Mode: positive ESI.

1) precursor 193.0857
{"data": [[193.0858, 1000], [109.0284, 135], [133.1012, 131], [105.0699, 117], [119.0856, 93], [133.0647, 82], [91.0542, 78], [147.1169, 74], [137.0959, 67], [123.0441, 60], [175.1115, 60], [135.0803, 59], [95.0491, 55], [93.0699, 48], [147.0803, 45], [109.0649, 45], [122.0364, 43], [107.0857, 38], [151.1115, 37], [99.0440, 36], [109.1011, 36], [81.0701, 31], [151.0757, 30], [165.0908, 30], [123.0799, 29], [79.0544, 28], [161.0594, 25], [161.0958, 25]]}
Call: Composition C11H13O3+; not identified further. Confidence 0.99. RT 6.2 min.
Peak formulas, by exact mass: 79.0544 = C6H7+ | 81.0701 = C6H9+ | 91.0542 = C7H7+ | 93.0699 = C7H9+ | 95.0491 = C6H7O+ (C5H6O2 lost) | 99.0440 = C5H7O2+ (C6H6O lost) | 105.0699 = C8H9+ (C3H4O3 lost) | 107.0857 = C8H11+ (C3H2O3 lost) | 109.0284 = C6H5O2+ (C5H8O lost) | 109.0649 = C7H9O+ (C4H4O2 lost) | 109.1011 = C8H13+ (C3O3 lost) | 119.0856 = C9H11+ (C2H2O3 lost) | 122.0364 = C7H6O2+• | 123.0441 = C7H7O2+ (C4H6O lost) | 123.0799 = C8H11O+ (C3H2O2 lost) | 133.0647 = C9H9O+ (C2H4O2 lost) | 135.0803 = C9H11O+ (C2H2O2 lost) | 137.0959 = C9H13O+ (C2O2 lost) | 147.0803 = C10H11O+ (CH2O2 lost) | 151.0757 = C9H11O2+ (C2H2O lost) | 161.0594 = C10H9O2+ (CH4O lost) | 165.0908 = C10H13O2+ (CO lost) | 193.0858 = C11H13O3+ (precursor)

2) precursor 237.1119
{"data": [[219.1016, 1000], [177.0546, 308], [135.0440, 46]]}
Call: Level 3: related to the [M+H]+ ion of 5-(3,4-Dihydroxybenzyl)-4,5-dihydrofuran-2(3H)-one, O=C1CCC(Cc2ccc(O)c(O)c2)O1, with +C2H4 (+28.0313 Da). (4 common, 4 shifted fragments) So [M+H]+ of C13H16O4. The formula is firmer than the structure. RT 7.5 min.
Peak formulas, by exact mass: 177.0546 = C10H9O3+ (C3H8O lost) | 219.1016 = C13H15O3+ (H2O lost)

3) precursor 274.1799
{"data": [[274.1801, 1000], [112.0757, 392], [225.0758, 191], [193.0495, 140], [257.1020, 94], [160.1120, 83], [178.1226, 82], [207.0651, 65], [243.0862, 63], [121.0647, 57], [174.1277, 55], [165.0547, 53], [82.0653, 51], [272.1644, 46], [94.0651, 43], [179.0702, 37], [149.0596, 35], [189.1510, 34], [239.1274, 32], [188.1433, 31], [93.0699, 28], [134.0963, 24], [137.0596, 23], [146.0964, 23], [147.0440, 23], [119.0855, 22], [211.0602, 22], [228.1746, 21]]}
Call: Composition C17H24NO2+; not identified further. Confidence 0.91. RT 5.5 min.
Peak formulas, by exact mass: 82.0653 = C5H8N+ | 93.0699 = C7H9+ | 94.0651 = C6H8N+ | 112.0757 = C6H10NO+ | 119.0855 = C9H11+ | 121.0647 = C8H9O+ | 134.0963 = C9H12N+ | 137.0596 = C8H9O2+ | 146.0964 = C10H12N+ | 147.0440 = C9H7O2+ | 149.0596 = C9H9O2+ | 160.1120 = C11H14N+ | 174.1277 = C12H16N+ | 178.1226 = C11H16NO+ (C6H8O lost) | 188.1433 = C13H18N+ (C4H6O2 lost) | 228.1746 = C16H22N+ (CH2O2 lost) | 274.1801 = C17H24NO2+ (precursor)

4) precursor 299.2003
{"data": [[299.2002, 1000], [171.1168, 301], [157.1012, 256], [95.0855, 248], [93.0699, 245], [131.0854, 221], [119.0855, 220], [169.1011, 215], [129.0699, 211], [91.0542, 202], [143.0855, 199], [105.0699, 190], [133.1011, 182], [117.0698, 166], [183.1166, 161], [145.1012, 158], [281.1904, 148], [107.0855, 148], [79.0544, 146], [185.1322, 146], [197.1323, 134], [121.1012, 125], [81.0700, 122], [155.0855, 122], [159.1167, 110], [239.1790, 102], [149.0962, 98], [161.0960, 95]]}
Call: Composition C20H27O2+; not identified further. Confidence 1.00. RT 8.0 min.
Peak formulas, by exact mass: 79.0544 = C6H7+ | 81.0700 = C6H9+ | 91.0542 = C7H7+ | 93.0699 = C7H9+ | 95.0855 = C7H11+ | 105.0699 = C8H9+ | 107.0855 = C8H11+ | 117.0698 = C9H9+ | 119.0855 = C9H11+ | 121.1012 = C9H13+ | 129.0699 = C10H9+ | 131.0854 = C10H11+ | 133.1011 = C10H13+ | 143.0855 = C11H11+ | 145.1012 = C11H13+ | 149.0962 = C10H13O+ | 155.0855 = C12H11+ | 157.1012 = C12H13+ | 159.1167 = C12H15+ | 161.0960 = C11H13O+ | 169.1011 = C13H13+ | 171.1168 = C13H15+ | 183.1166 = C14H15+ | 185.1322 = C14H17+ | 197.1323 = C15H17+ | 239.1790 = C18H23+ (C2H4O2 lost) | 281.1904 = C20H25O+ (H2O lost) | 299.2002 = C20H27O2+ (precursor)

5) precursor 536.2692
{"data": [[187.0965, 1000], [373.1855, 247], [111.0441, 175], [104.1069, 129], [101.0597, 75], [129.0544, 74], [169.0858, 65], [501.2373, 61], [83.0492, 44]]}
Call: Ion C24H42NO12+, likely [M+NH4]+ of C24H38O12; structure open. Likely class: Carboxylic acids and derivatives. Confidence 0.95. RT 8.1 min.
Peak formulas, by exact mass: 83.0492 = C5H7O+ | 101.0597 = C5H9O2+ | 111.0441 = C6H7O2+ | 129.0544 = C6H9O3+ | 169.0858 = C9H13O3+ | 187.0965 = C9H15O4+ | 373.1855 = C18H29O8+

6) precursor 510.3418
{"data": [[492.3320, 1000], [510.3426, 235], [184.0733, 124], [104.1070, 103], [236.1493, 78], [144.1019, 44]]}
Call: Ion C28H48NO7+, likely [M+H]+ of C28H47NO7; structure open. Confidence 0.88. RT 7.9 min.
Peak formulas, by exact mass: 104.1070 = C5H14NO+ | 144.1019 = C7H14NO2+ | 184.0733 = C9H12O4+• | 236.1493 = C10H22NO5+ | 492.3320 = C28H46NO6+ (H2O lost) | 510.3426 = C28H48NO7+ (precursor)

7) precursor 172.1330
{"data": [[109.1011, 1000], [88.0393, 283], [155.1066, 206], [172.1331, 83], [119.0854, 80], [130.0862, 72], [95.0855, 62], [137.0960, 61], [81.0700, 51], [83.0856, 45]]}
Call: Composition C9H18NO2+; not identified further. Confidence 1.00. RT 5.7 min.
Peak formulas, by exact mass: 81.0700 = C6H9+ (C3H9NO2 lost) | 83.0856 = C6H11+ (C3H7NO2 lost) | 95.0855 = C7H11+ (C2H7NO2 lost) | 109.1011 = C8H13+ (CH5NO2 lost) | 119.0854 = C9H11+ (2 H2O + NH3 lost) | 137.0960 = C9H13O+ (H2O + NH3 lost) | 155.1066 = C9H15O2+ (NH3 lost) | 172.1331 = C9H18NO2+ (precursor)

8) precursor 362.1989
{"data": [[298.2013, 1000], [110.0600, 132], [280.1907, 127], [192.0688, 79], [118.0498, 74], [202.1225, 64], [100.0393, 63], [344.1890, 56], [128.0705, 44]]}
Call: Formula only (level 4): C17H31NO5S, [M+H]+. RT 6.0 min.
Peak formulas, by exact mass: 100.0393 = C4H6NO2+ | 110.0600 = C6H8NO+ | 118.0498 = C4H8NO3+ | 128.0705 = C6H10NO2+ | 192.0688 = C7H14NO3S+ | 280.1907 = C16H26NO3+ (CH6O2S lost) | 298.2013 = C16H28NO4+ (CH4OS lost) | 344.1890 = C17H30NO4S+ (H2O lost)

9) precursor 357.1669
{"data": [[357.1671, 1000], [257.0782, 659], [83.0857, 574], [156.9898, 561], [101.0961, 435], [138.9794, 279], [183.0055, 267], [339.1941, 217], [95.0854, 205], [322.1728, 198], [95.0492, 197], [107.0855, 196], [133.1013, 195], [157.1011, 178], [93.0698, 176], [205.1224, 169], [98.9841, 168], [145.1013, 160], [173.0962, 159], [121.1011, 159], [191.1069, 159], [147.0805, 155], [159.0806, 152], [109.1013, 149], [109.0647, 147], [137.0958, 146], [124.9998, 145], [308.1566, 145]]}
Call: Composition C19H26NaO5+; not identified further. This ion alone may not settle the call. Confidence 0.98. RT 8.2 min.
Peak formulas, by exact mass: 83.0857 = C6H11+ | 93.0698 = C7H9+ | 95.0492 = C6H7O+ | 95.0854 = C7H11+ | 101.0961 = C6H13O+ | 107.0855 = C8H11+ | 109.0647 = C7H9O+ | 109.1013 = C8H13+ | 121.1011 = C9H13+ | 133.1013 = C10H13+ | 137.0958 = C9H13O+ | 145.1013 = C11H13+ | 147.0805 = C10H11O+ | 157.1011 = C12H13+ | 159.0806 = C11H11O+ | 173.0962 = C12H13O+ | 191.1069 = C12H15O2+ | 205.1224 = C13H17O2+ | 257.0782 = C13H14NaO4+ | 357.1671 = C19H26NaO5+ (precursor)

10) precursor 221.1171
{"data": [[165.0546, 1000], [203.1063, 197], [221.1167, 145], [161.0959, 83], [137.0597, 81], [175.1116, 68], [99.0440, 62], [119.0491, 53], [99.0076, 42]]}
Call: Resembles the [M+H]+ spectrum of 1-[3-hydroxy-2-(2-hydroxypropan-2-yl)-2,3-dihydro-1-benzofuran-5-yl]ethanone (CC(=O)c1ccc2c(c1)C(O)C(C(C)(C)O)O2, m/z 237.1121); the precursor differs by -O. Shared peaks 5, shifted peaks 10. That gives C13H16O3 ([M+H]+). The scaffold is a hypothesis. RT 7.2 min.
Peak formulas, by exact mass: 119.0491 = C8H7O+ | 137.0597 = C8H9O2+ (C5H8O lost) | 161.0959 = C11H13O+ (C2H4O2 lost) | 165.0546 = C9H9O3+ (C4H8 lost) | 175.1116 = C12H15O+ (CH2O2 lost) | 203.1063 = C13H15O2+ (H2O lost) | 221.1167 = C13H17O3+ (precursor)

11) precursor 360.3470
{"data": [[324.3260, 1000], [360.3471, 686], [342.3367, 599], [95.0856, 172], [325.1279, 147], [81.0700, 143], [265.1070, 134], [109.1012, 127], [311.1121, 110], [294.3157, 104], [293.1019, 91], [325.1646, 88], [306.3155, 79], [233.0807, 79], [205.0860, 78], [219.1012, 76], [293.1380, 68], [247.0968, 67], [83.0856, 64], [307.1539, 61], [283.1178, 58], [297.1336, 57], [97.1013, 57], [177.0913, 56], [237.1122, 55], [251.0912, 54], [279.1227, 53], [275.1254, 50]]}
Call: Ion C21H46NO3+, likely [M+H]+ of C21H45NO3; structure open. Confidence 0.97. RT 6.1 min.
Peak formulas, by exact mass: 81.0700 = C6H9+ | 83.0856 = C6H11+ | 95.0856 = C7H11+ | 97.1013 = C7H13+ | 109.1012 = C8H13+ | 294.3157 = C20H40N+ (CH6O3 lost) | 306.3155 = C21H40N+ (3 H2O lost) | 324.3260 = C21H42NO+ (2 H2O lost) | 342.3367 = C21H44NO2+ (H2O lost) | 360.3471 = C21H46NO3+ (precursor)

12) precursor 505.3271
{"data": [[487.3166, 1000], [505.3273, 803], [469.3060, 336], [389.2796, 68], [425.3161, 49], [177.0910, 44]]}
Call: Composition C28H45N2O6+; not identified further. Confidence 0.97. RT 6.8 min.
Peak formulas, by exact mass: 177.0910 = C11H13O2+ | 389.2796 = C23H37N2O3+ | 425.3161 = C27H41N2O2+ (CH4O4 lost) | 469.3060 = C28H41N2O4+ (2 H2O lost) | 487.3166 = C28H43N2O5+ (H2O lost) | 505.3273 = C28H45N2O6+ (precursor)

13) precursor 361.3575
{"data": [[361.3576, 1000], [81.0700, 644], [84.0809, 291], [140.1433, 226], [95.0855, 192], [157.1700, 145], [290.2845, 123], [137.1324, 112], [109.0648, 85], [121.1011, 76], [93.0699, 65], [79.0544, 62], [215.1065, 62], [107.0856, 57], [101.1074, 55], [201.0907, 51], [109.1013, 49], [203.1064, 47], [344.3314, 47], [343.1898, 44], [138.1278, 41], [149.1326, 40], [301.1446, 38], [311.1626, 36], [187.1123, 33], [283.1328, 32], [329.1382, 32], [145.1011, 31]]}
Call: Ion C24H45N2+, likely [M+H]+ of C24H44N2; structure open. Confidence 0.93. RT 7.9 min.
Peak formulas, by exact mass: 79.0544 = C6H7+ | 81.0700 = C6H9+ | 84.0809 = C5H10N+ | 93.0699 = C7H9+ | 95.0855 = C7H11+ | 101.1074 = C5H13N2+ | 107.0856 = C8H11+ | 109.1013 = C8H13+ | 121.1011 = C9H13+ | 137.1324 = C10H17+ | 138.1278 = C9H16N+ | 140.1433 = C9H18N+ | 145.1011 = C11H13+ | 149.1326 = C11H17+ | 157.1700 = C9H21N2+ | 290.2845 = C20H36N+ (C4H9N lost) | 344.3314 = C24H42N+ (NH3 lost) | 361.3576 = C24H45N2+ (precursor)
Ranked candidates for C24H44N2 [M+H]+: CC(C)=CCCC(C)=CCCC(C)=CCN(CC=C(C)C)CCCCN (in silico), p=0.21 | not listed, p=0.79

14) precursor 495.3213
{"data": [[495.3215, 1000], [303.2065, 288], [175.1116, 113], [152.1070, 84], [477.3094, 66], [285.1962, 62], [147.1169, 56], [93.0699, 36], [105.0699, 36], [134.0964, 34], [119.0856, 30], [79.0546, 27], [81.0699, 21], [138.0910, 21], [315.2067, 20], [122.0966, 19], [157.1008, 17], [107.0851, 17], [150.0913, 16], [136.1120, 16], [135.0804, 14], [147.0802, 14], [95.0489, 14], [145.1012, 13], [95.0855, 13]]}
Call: Composition C30H43N2O4+; not identified further. Confidence 0.97. RT 7.2 min.
Peak formulas, by exact mass: 79.0546 = C6H7+ | 81.0699 = C6H9+ | 93.0699 = C7H9+ | 95.0489 = C6H7O+ | 95.0855 = C7H11+ | 105.0699 = C8H9+ | 107.0851 = C8H11+ | 119.0856 = C9H11+ | 122.0966 = C8H12N+ | 134.0964 = C9H12N+ | 135.0804 = C9H11O+ | 136.1120 = C9H14N+ | 138.0910 = C8H12NO+ | 145.1012 = C11H13+ | 147.0802 = C10H11O+ | 147.1169 = C11H15+ | 150.0913 = C9H12NO+ | 152.1070 = C9H14NO+ | 157.1008 = C12H13+ | 175.1116 = C12H15O+ | 285.1962 = C18H25N2O+ | 303.2065 = C18H27N2O2+ | 315.2067 = C19H27N2O2+ | 495.3215 = C30H43N2O4+ (precursor)

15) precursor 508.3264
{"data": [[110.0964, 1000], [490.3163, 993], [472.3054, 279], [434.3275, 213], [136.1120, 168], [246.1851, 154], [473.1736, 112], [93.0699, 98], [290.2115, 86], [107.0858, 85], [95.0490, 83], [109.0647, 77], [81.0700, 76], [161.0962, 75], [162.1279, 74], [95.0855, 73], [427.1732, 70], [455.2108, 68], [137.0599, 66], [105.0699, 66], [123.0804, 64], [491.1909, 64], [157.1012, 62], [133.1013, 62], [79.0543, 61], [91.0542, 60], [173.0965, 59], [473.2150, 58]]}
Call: Unassigned. RT 5.9 min.

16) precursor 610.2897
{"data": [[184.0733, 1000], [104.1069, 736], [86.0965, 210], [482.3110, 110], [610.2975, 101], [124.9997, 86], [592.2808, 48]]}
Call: Level 4: C27H49NO10P2 | [M+H]+. RT 7.7 min.
Peak formulas, by exact mass: 86.0965 = C5H12N+ | 104.1069 = C5H14NO+ | 124.9997 = C2H6O4P+ | 184.0733 = C5H15NO4P+ | 482.3110 = C26H44NO7+ | 592.2808 = C27H48NO9P2+ (H2O lost) | 610.2975 = C27H50NO10P2+ (precursor)

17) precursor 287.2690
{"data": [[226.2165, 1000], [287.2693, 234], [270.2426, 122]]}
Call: Ion C16H35N2O2+, likely [M+H]+ of C16H34N2O2; structure open. Confidence 0.99. RT 7.8 min.
Peak formulas, by exact mass: 226.2165 = C14H28NO+ (C2H7NO lost) | 270.2426 = C16H32NO2+ (NH3 lost) | 287.2693 = C16H35N2O2+ (precursor)
Ranked candidates for C16H34N2O2 [M+H]+: N-[2-(2-hydroxyethylamino)ethyl]dodecanamide, CCCCCCCCCCCC(=O)NCCNCCO, p=0.46 | not listed, p=0.54

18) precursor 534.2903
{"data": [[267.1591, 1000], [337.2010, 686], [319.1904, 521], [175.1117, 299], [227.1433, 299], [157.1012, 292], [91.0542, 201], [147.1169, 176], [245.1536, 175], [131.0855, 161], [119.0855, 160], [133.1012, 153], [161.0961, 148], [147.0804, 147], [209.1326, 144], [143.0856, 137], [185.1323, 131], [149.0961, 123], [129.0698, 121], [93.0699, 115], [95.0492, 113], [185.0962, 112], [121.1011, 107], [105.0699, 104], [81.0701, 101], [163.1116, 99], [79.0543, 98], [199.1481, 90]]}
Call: Ion C25H44NO11+, likely [M+NH4]+ of C25H40O11; structure open. Confidence 0.99. RT 6.1 min.
Peak formulas, by exact mass: 79.0543 = C6H7+ | 81.0701 = C6H9+ | 91.0542 = C7H7+ | 93.0699 = C7H9+ | 95.0492 = C6H7O+ | 105.0699 = C8H9+ | 119.0855 = C9H11+ | 121.1011 = C9H13+ | 129.0698 = C10H9+ | 131.0855 = C10H11+ | 133.1012 = C10H13+ | 143.0856 = C11H11+ | 147.0804 = C10H11O+ | 147.1169 = C11H15+ | 149.0961 = C10H13O+ | 157.1012 = C12H13+ | 161.0961 = C11H13O+ | 163.1116 = C11H15O+ | 175.1117 = C12H15O+ | 185.0962 = C13H13O+ | 185.1323 = C14H17+ | 199.1481 = C15H19+ | 209.1326 = C16H17+ | 227.1433 = C16H19O+ | 245.1536 = C16H21O2+ | 267.1591 = C15H23O4+ | 337.2010 = C19H29O5+

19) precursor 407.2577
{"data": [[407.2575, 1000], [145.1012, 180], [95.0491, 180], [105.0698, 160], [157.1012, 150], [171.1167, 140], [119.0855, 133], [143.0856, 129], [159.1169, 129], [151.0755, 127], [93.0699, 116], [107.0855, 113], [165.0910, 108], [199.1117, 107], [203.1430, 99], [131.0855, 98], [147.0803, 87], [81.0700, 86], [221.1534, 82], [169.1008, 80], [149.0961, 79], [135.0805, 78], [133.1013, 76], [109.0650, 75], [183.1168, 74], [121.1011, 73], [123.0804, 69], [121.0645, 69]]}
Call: Best ion formula, uncertain: C27H35O3+. Confidence 0.84. RT 7.7 min.
Peak formulas, by exact mass: 81.0700 = C6H9+ | 93.0699 = C7H9+ | 95.0491 = C6H7O+ | 105.0698 = C8H9+ | 107.0855 = C8H11+ | 109.0650 = C7H9O+ | 119.0855 = C9H11+ | 121.0645 = C8H9O+ | 121.1011 = C9H13+ | 123.0804 = C8H11O+ | 131.0855 = C10H11+ | 133.1013 = C10H13+ | 135.0805 = C9H11O+ | 143.0856 = C11H11+ | 145.1012 = C11H13+ | 147.0803 = C10H11O+ | 149.0961 = C10H13O+ | 151.0755 = C9H11O2+ | 157.1012 = C12H13+ | 159.1169 = C12H15+ | 165.0910 = C10H13O2+ | 169.1008 = C13H13+ | 171.1167 = C13H15+ | 183.1168 = C14H15+ | 199.1117 = C14H15O+ | 203.1430 = C14H19O+ | 221.1534 = C14H21O2+ | 407.2575 = C27H35O3+ (precursor)

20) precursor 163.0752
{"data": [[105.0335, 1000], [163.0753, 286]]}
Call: Ion C10H11O2+, likely [M+H]+ of C10H10O2; structure open. Confidence 0.94. RT 7.5 min.
Peak formulas, by exact mass: 105.0335 = C7H5O+ (C3H6O lost) | 163.0753 = C10H11O2+ (precursor)
Ranked candidates for C10H10O2 [M+H]+: Allyl benzoate, C=CCOC(=O)c1ccccc1, p=0.27 | Benzoylacetone, CC(=O)CC(=O)c1ccccc1, p=0.27 | 1-(7-methoxycyclohepta-1,3,4,6-tetraen-1-yl)ethanone, COC1=CC=C=CC=C1C(C)=O, p=0.09 | not listed, p=0.37

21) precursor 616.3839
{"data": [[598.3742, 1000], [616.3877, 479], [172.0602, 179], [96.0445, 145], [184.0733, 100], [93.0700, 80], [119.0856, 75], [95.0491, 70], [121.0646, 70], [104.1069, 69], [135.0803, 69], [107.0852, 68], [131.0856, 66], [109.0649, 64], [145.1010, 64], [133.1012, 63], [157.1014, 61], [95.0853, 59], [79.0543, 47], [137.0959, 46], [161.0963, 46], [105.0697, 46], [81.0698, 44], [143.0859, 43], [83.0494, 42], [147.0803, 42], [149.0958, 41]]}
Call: Composition C35H54NO8+; not identified further. Confidence 0.98. RT 7.4 min.
Peak formulas, by exact mass: 79.0543 = C6H7+ | 81.0698 = C6H9+ | 83.0494 = C5H7O+ | 93.0700 = C7H9+ | 95.0491 = C6H7O+ | 95.0853 = C7H11+ | 96.0445 = C5H6NO+ | 104.1069 = C5H14NO+ | 105.0697 = C8H9+ | 107.0852 = C8H11+ | 109.0649 = C7H9O+ | 119.0856 = C9H11+ | 121.0646 = C8H9O+ | 131.0856 = C10H11+ | 133.1012 = C10H13+ | 135.0803 = C9H11O+ | 137.0959 = C9H13O+ | 143.0859 = C11H11+ | 145.1010 = C11H13+ | 147.0803 = C10H11O+ | 149.0958 = C10H13O+ | 157.1014 = C12H13+ | 161.0963 = C11H13O+ | 172.0602 = C7H10NO4+ | 598.3742 = C35H52NO7+ (H2O lost) | 616.3877 = C35H54NO8+ (precursor)

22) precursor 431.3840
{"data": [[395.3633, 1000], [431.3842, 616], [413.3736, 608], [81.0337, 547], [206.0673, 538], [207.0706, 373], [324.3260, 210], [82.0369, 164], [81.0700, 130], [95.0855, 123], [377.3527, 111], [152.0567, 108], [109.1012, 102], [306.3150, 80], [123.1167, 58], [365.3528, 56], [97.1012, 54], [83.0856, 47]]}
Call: Ion C24H51N2O4+, likely [M+H]+ of C24H50N2O4; structure open. Confidence 0.88. RT 6.4 min.
Peak formulas, by exact mass: 81.0337 = C5H5O+ | 81.0700 = C6H9+ | 83.0856 = C6H11+ | 95.0855 = C7H11+ | 97.1012 = C7H13+ | 109.1012 = C8H13+ | 123.1167 = C9H15+ | 306.3150 = C21H40N+ | 324.3260 = C21H42NO+ | 365.3528 = C23H45N2O+ (CH6O3 lost) | 377.3527 = C24H45N2O+ (3 H2O lost) | 395.3633 = C24H47N2O2+ (2 H2O lost) | 413.3736 = C24H49N2O3+ (H2O lost) | 431.3842 = C24H51N2O4+ (precursor)

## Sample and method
Source given for the study: Ocean Environmental Samples
Acquired on: Q Exactive
Sample: method: Q Exactive LC-MS
Data set: 220420 PlumesBlooms EnvMetabOrbi
